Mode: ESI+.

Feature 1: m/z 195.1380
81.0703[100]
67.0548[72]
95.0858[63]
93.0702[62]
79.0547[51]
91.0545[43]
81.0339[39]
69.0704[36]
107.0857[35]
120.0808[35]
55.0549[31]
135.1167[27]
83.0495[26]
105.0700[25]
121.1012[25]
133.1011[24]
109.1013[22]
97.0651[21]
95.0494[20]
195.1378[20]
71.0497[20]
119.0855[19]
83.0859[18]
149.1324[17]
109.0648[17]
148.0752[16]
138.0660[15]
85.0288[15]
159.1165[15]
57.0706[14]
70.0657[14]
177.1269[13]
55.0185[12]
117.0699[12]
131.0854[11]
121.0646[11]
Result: Level 4: C12H19O2+. Retention 5 s.
Peak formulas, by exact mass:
55.0185 C3H3O+
55.0549 C4H7+
57.0706 C4H9+
67.0548 C5H7+
69.0704 C5H9+
71.0497 C4H7O+
79.0547 C6H7+
81.0339 C5H5O+
81.0703 C6H9+
83.0495 C5H7O+
83.0859 C6H11+
85.0288 C4H5O2+
91.0545 C7H7+
93.0702 C7H9+
95.0494 C6H7O+
95.0858 C7H11+
97.0651 C6H9O+ (loss of C6H10O)
105.0700 C8H9+ (loss of C4H10O2)
107.0857 C8H11+ (loss of C4H8O2)
109.0648 C7H9O+ (loss of C5H10O)
109.1013 C8H13+ (loss of C4H6O2)
117.0699 C9H9+ (loss of C3H10O2)
119.0855 C9H11+ (loss of C3H8O2)
121.0646 C8H9O+ (loss of C4H10O)
121.1012 C9H13+ (loss of C3H6O2)
131.0854 C10H11+ (loss of C2H8O2)
133.1011 C10H13+ (loss of C2H6O2)
135.1167 C10H15+ (loss of C2H4O2)
149.1324 C11H17+ (loss of CH2O2)
159.1165 C12H15+ (loss of 2 H2O)
177.1269 C12H17O+ (loss of H2O)
195.1378 C12H19O2+ precursor

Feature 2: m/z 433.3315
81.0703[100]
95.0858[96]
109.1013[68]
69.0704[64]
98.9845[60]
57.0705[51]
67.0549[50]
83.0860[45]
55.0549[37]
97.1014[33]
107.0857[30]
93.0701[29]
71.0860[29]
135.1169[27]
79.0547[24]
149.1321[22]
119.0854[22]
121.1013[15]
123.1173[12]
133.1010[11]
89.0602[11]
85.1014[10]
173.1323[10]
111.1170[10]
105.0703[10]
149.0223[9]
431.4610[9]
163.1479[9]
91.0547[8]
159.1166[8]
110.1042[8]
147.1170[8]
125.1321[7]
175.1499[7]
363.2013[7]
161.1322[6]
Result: Ion formula C27H45O4+; adduct and structure open. Likely class: Steroids and steroid derivatives. (p = 1.00). Retention 9 s.
Peak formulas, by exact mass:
55.0549 C4H7+
57.0705 C4H9+
67.0549 C5H7+
69.0704 C5H9+
71.0860 C5H11+
79.0547 C6H7+
81.0703 C6H9+
83.0860 C6H11+
85.1014 C6H13+
91.0547 C7H7+
93.0701 C7H9+
95.0858 C7H11+
97.1014 C7H13+
105.0703 C8H9+
107.0857 C8H11+
109.1013 C8H13+
111.1170 C8H15+
119.0854 C9H11+
121.1013 C9H13+
123.1173 C9H15+
125.1321 C9H17+
133.1010 C10H13+
135.1169 C10H15+
147.1170 C11H15+
149.1321 C11H17+
159.1166 C12H15+
161.1322 C12H17+
163.1479 C12H19+
173.1323 C13H17+

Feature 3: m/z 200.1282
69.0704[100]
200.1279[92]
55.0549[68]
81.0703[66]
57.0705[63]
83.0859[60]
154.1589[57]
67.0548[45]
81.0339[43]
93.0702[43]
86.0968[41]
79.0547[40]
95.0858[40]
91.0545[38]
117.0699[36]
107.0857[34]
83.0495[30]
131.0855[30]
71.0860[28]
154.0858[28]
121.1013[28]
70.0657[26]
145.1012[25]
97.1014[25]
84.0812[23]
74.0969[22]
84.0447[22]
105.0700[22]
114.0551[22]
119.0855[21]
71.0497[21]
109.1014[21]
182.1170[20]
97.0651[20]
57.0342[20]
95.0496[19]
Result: Ion formula C10H18NO3+; adduct and structure open. (p = 0.91). Retention 9 s.
Peak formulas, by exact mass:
55.0549 C4H7+
57.0342 C3H5O+
57.0705 C4H9+
67.0548 C5H7+
69.0704 C5H9+
71.0497 C4H7O+
71.0860 C5H11+
79.0547 C6H7+
81.0339 C5H5O+
81.0703 C6H9+
83.0495 C5H7O+
83.0859 C6H11+
91.0545 C7H7+
93.0702 C7H9+
95.0496 C6H7O+
95.0858 C7H11+
97.0651 C6H9O+
97.1014 C7H13+
105.0700 C8H9+ (loss of C2H9NO3)
107.0857 C8H11+ (loss of C2H7NO3)
109.1014 C8H13+ (loss of C2H5NO3)
117.0699 C9H9+ (loss of CH9NO3)
119.0855 C9H11+ (loss of CH7NO3)
121.1013 C9H13+ (loss of CH5NO3)
154.0858 C8H12NO2+ (loss of C2H6O)
182.1170 C10H16NO2+ (loss of H2O)
200.1279 C10H18NO3+ precursor

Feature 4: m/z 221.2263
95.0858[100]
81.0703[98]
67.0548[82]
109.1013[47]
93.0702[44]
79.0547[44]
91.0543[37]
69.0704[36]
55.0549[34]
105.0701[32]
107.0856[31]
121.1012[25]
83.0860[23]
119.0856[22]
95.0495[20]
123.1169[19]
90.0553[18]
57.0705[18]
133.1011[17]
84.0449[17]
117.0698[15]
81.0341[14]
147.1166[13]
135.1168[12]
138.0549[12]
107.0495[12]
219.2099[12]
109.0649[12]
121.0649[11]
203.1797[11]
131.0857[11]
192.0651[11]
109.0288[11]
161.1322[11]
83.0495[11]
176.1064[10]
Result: Ion formula C16H29+; adduct and structure open. (p = 1.00). Retention 10 s.
Peak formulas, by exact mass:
55.0549 C4H7+
57.0705 C4H9+
67.0548 C5H7+
69.0704 C5H9+
79.0547 C6H7+
81.0703 C6H9+
83.0860 C6H11+
93.0702 C7H9+
95.0858 C7H11+
107.0856 C8H11+
109.1013 C8H13+
121.1012 C9H13+
123.1169 C9H15+ (loss of C7H14)
135.1168 C10H15+ (loss of C6H14)

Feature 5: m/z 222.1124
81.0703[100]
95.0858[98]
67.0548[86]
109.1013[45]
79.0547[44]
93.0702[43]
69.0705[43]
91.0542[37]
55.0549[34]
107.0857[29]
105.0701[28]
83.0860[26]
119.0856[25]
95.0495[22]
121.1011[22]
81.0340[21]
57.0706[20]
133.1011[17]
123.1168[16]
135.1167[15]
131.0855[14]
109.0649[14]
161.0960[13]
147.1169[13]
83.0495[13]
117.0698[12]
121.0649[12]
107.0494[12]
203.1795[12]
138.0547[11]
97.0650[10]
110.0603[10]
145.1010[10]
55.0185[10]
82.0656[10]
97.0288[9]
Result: Ion formula C12H16NO3+; adduct and structure open. (p = 0.95). Retention 12 s.
Peak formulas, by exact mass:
55.0185 C3H3O+
55.0549 C4H7+
57.0706 C4H9+
67.0548 C5H7+
69.0705 C5H9+
79.0547 C6H7+
81.0340 C5H5O+
81.0703 C6H9+
82.0656 C5H8N+
83.0495 C5H7O+
83.0860 C6H11+
91.0542 C7H7+
93.0702 C7H9+
95.0495 C6H7O+
95.0858 C7H11+
97.0288 C5H5O2+
97.0650 C6H9O+
105.0701 C8H9+
107.0494 C7H7O+
107.0857 C8H11+
109.0649 C7H9O+
109.1013 C8H13+
110.0603 C6H8NO+
117.0698 C9H9+
119.0856 C9H11+
121.0649 C8H9O+
121.1011 C9H13+
123.1168 C9H15+ (loss of C3HNO3)
131.0855 C10H11+ (loss of C2H5NO3)
133.1011 C10H13+ (loss of C2H3NO3)
135.1167 C10H15+ (loss of C2HNO3)
138.0547 C7H8NO2+ (loss of C5H8O)
145.1010 C11H13+ (loss of CH3NO3)
147.1169 C11H15+ (loss of CHNO3)
161.0960 C11H13O+ (loss of CH3NO2)

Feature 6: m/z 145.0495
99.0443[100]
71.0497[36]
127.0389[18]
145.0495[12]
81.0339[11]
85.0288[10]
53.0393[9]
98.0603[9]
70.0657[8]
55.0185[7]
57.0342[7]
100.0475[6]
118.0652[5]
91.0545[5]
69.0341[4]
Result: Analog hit: Monomethyl glutaric acid | COC(=O)CCCC(=O)O | [M+H-H2O]+ | delta +15.9949 | +O. That gives C6H9O4+. The link is tentative. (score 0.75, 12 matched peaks). Retention 12 s.
Peak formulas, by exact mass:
53.0393 C4H5+ (loss of C2H4O4)
55.0185 C3H3O+ (loss of C3H6O3)
57.0342 C3H5O+ (loss of C3H4O3)
69.0341 C4H5O+ (loss of C2H4O3)
71.0497 C4H7O+ (loss of C2H2O3)
81.0339 C5H5O+ (loss of CH2O2 + H2O)
85.0288 C4H5O2+ (loss of C2H4O2)
99.0443 C5H7O2+ (loss of CH2O2)
127.0389 C6H7O3+ (loss of H2O)
145.0495 C6H9O4+ precursor

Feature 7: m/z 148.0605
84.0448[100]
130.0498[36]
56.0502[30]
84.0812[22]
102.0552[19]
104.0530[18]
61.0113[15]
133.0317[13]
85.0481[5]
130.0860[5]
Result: Best structure, with high confidence: glutamic acid, NC(CCC(=O)O)C(=O)O (C5H9NO4, [M+H]+). Likely class: Carboxylic acids and derivatives. (p = 0.98). Retention 23 s.
Possible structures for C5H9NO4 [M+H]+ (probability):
glutamic acid, NC(CCC(=O)O)C(=O)O (0.98)
something else (0.02)
Peak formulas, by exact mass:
56.0502 C3H6N+ (loss of C2H4O4)
84.0448 C4H6NO+ (loss of CH2O2 + H2O)
102.0552 C4H8NO2+ (loss of CH2O2)
130.0498 C5H8NO3+ (loss of H2O)

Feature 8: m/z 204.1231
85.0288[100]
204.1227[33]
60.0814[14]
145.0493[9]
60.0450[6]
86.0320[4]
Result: Putatively Acetylcarnitine (C9H18NO4, [M]+): CC(=O)OC(CC(=O)O)C[N+](C)(C)C Shorthand CAR 2:0. (Fatty Acyls). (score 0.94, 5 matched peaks). Retention 27 s.
Peak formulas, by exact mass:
60.0814 C3H10N+ protonated trimethylamine
85.0288 C4H5O2+ acylcarnitine marker
145.0493 C6H9O4+ (*CC(CC(=O)O)OC(C)=O)
204.1227 C9H18NO4+ precursor

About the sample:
Organism: Mus musculus
Instrument: Q Exactive Plus
This injection: treatment: infected, benznidazole; time: 17 days after infection; health: acute Chagas disease; material: oesophagus; method: C8 column, positive mode, Q Exactive Plus; strain: C3H/HeJ
Data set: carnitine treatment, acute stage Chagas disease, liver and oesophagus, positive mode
